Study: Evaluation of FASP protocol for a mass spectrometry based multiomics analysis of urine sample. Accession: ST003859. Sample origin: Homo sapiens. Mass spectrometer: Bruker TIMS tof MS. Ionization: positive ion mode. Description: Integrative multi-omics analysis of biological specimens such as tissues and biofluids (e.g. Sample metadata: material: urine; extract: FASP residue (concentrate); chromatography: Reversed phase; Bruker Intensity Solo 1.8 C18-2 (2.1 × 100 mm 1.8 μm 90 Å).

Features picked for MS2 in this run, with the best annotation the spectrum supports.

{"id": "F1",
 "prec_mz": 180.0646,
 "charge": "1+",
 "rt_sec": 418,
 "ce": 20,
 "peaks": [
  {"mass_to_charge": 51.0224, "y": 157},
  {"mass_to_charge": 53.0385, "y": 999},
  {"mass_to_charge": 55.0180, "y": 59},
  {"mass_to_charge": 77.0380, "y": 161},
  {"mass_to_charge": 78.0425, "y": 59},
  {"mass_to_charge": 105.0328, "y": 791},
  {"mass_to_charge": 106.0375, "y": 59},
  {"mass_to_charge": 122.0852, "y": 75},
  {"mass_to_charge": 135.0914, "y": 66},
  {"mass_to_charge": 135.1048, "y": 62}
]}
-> Ion formula C9H10NO3+; adduct and structure open.
Assigned peaks: 105.0328 C7H5O+; 77.0380 C6H5+; 55.0180 C3H3O+; 53.0385 C4H5+; 51.0224 C4H3+

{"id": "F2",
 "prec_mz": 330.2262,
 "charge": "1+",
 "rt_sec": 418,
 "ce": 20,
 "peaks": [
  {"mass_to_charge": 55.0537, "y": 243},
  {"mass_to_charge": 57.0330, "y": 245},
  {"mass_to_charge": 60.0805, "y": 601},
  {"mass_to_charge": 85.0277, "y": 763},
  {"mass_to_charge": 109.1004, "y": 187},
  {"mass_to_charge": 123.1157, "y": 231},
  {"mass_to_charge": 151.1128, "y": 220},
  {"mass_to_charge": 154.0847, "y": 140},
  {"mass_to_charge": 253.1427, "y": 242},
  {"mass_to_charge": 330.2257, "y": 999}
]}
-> acylcarnitine; CAR 10:1;O; C17H31NO5; [M+H]+.
Assigned peaks: 330.2257 C17H32NO5+ precursor; 253.1427 C14H21O4+; 154.0847 C8H12NO2+; 123.1157 C9H15+; 109.1004 C8H13+; 85.0277 C4H5O2+; 60.0805 C3H10N+; 57.0330 C3H5O+; 55.0537 C4H7+

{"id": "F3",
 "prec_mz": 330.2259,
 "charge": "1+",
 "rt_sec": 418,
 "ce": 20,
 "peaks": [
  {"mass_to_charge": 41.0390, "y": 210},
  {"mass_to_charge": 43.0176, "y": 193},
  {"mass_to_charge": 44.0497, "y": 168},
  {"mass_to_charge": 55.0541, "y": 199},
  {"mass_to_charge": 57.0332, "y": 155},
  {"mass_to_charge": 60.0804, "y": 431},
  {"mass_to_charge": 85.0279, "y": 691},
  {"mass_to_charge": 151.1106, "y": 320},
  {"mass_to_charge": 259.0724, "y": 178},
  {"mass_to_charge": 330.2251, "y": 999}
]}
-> Level 3: CAR 10:1;O | C17H31NO5 | [M+H]+. Only the carbons, unsaturation and extra oxygens of the chain are known.
Assigned peaks: 330.2251 C17H32NO5+ precursor; 151.1106 C10H15O+; 85.0279 C4H5O2+; 60.0804 C3H10N+; 57.0332 C3H5O+; 55.0541 C4H7+; 44.0497 C2H6N+; 43.0176 C2H3O+; 41.0390 C3H5+

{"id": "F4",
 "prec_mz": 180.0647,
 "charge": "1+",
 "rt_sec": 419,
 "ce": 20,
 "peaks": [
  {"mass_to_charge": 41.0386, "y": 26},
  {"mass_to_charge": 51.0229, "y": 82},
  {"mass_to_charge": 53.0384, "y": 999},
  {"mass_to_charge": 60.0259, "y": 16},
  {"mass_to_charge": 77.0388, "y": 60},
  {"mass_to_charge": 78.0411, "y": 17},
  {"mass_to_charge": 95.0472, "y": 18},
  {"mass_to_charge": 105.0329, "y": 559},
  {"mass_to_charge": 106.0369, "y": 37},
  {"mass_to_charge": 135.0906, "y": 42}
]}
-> Ion formula C9H10NO3+; adduct and structure open. Class: Benzene and substituted derivatives.
Assigned peaks: 105.0329 C7H5O+; 77.0388 C6H5+; 53.0384 C4H5+; 51.0229 C4H3+

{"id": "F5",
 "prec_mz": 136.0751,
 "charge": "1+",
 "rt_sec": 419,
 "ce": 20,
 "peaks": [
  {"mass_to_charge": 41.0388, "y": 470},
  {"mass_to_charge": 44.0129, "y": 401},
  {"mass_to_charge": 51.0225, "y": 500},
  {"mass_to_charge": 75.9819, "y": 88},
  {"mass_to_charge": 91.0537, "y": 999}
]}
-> Ion formula C8H10NO+; adduct and structure open.
Assigned peaks: 91.0537 C7H7+; 51.0225 C4H3+; 44.0129 CH2NO+; 41.0388 C3H5+

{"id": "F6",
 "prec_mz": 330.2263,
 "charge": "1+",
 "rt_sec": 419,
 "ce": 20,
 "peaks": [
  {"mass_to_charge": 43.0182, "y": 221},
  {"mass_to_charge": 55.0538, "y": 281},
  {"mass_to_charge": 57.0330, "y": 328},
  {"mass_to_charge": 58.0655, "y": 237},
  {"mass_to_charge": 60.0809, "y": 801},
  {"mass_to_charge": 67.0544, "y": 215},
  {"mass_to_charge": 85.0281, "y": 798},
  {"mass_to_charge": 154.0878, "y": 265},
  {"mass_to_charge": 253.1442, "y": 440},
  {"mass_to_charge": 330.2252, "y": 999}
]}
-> acylcarnitine; CAR 10:1;O; C17H31NO5; [M+H]+.
Assigned peaks: 330.2252 C17H32NO5+ precursor; 85.0281 C4H5O2+; 67.0544 C5H7+; 60.0809 C3H10N+; 58.0655 C3H8N+; 57.0330 C3H5O+; 55.0538 C4H7+; 43.0182 C2H3O+

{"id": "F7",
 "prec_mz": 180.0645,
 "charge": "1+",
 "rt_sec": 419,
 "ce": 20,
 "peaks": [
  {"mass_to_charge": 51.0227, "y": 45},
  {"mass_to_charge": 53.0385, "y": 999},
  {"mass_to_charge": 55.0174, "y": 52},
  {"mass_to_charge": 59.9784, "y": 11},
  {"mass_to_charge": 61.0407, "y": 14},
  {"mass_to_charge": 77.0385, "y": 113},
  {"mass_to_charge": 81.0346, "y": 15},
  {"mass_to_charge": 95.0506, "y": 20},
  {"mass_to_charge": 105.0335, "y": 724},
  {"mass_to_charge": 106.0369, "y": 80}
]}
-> Ion formula C9H10NO3+; adduct and structure open. Class: Benzene and substituted derivatives.
Assigned peaks: 105.0335 C7H5O+; 77.0385 C6H5+; 55.0174 C3H3O+; 53.0385 C4H5+; 51.0227 C4H3+

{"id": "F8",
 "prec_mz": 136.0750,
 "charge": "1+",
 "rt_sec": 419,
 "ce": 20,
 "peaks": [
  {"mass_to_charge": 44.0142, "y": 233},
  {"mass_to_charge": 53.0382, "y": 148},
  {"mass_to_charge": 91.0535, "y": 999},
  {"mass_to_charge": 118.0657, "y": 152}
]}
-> Ion formula C8H10NO+; adduct and structure open.
Assigned peaks: 91.0535 C7H7+; 53.0382 C4H5+

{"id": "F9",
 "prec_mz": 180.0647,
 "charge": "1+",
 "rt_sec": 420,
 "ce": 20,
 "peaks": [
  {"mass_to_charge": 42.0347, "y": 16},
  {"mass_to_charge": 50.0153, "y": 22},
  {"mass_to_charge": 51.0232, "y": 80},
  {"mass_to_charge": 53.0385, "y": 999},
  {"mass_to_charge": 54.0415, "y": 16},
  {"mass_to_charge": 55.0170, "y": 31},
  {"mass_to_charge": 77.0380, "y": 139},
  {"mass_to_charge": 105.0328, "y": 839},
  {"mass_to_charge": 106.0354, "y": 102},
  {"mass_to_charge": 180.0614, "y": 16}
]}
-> Ion formula C9H10NO3+; adduct and structure open. Class: Benzene and substituted derivatives.
Assigned peaks: 105.0328 C7H5O+; 77.0380 C6H5+; 53.0385 C4H5+; 51.0232 C4H3+

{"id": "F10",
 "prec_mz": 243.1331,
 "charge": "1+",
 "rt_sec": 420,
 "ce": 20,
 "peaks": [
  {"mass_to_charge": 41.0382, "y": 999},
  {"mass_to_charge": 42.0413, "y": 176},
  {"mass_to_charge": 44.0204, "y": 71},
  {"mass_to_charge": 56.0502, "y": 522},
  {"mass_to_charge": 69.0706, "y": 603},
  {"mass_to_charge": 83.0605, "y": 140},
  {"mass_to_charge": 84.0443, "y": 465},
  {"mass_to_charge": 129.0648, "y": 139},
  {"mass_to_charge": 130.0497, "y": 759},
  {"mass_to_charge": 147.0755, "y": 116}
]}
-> Ion C11H19N2O4+, likely [M+H]+ of C11H18N2O4; structure open. Class: Carboxylic acids and derivatives.
Assigned peaks: 147.0755 C5H11N2O3+; 130.0497 C5H8NO3+; 129.0648 C5H9N2O2+; 84.0443 C4H6NO+; 83.0605 C4H7N2+; 56.0502 C3H6N+; 41.0382 C3H5+

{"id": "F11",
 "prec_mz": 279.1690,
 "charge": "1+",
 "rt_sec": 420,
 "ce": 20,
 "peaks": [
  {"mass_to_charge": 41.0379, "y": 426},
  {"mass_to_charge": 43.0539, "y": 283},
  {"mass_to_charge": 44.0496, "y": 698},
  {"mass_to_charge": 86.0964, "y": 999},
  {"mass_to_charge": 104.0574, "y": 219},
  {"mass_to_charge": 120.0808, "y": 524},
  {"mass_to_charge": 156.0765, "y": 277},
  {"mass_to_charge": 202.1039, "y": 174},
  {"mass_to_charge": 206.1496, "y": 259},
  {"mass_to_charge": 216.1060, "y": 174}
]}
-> Ion formula C15H23N2O3+; adduct and structure open. Class: Carboxylic acids and derivatives.
Assigned peaks: 120.0808 C8H10N+; 86.0964 C5H12N+; 44.0496 C2H6N+; 43.0539 C3H7+; 41.0379 C3H5+

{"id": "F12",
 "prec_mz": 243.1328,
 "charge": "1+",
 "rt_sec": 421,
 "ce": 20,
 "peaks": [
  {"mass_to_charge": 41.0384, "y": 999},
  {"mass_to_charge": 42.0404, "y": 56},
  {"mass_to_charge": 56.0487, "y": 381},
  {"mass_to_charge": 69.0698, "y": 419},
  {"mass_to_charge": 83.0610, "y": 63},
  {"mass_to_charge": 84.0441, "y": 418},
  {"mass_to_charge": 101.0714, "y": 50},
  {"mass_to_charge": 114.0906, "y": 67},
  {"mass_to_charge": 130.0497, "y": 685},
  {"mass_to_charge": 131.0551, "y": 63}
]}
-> Ion C11H19N2O4+, likely [M+H]+ of C11H18N2O4; structure open. Class: Carboxylic acids and derivatives.
Assigned peaks: 130.0497 C5H8NO3+; 114.0906 C6H12NO+; 101.0714 C4H9N2O+; 84.0441 C4H6NO+; 83.0610 C4H7N2+; 69.0698 C5H9+; 56.0487 C3H6N+; 41.0384 C3H5+
